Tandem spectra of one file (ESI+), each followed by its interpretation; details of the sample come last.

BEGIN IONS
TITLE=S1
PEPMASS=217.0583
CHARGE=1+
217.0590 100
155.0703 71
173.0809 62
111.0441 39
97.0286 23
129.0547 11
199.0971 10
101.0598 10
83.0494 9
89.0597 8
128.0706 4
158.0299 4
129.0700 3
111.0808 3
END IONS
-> Unassigned. It comes off at 0.7 min.

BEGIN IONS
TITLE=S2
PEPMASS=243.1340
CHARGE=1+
179.1181 100 C10H15N2O+ (loss of CH2O2 + H2O)
225.1237 46 C11H17N2O3+ (loss of H2O)
207.1129 40 C11H15N2O2+ (loss of 2 H2O)
243.1346 20 C11H19N2O4+ (precursor)
125.0710 16 C6H9N2O+
100.0757 6 C5H10NO+
82.0653 5 C5H8N+
END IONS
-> Likely formula C11H18N2O4 ([M+H]+, ion C11H19N2O4+). It comes off at 0.7 min.

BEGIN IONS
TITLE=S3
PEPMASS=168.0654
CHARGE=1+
125.0598 100 C7H9O2+ (loss of HNCO)
168.0657 38 C8H10NO3+ (precursor)
151.0505 27
110.0363 24 C6H6O2+•
151.0391 23 C8H7O3+ (loss of NH3)
111.0441 21 C6H7O2+ (loss of C2H3NO)
84.9600 6
93.0336 6 C6H5O+ (loss of C2H5NO2)
152.0342 4 C7H6NO3+ (loss of CH4)
END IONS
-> The ion is C8H10NO3+. Class: Phenols. It comes off at 0.8 min.

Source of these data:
Organism: Amycolatopsis
MS platform: Q-Exactive
Study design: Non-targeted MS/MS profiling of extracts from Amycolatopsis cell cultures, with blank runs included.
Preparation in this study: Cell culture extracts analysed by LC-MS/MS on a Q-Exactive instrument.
Method: Q-Exactive LC-MS/MS
Material: cell culture extract
Data set: Amycolatopsis Extracts
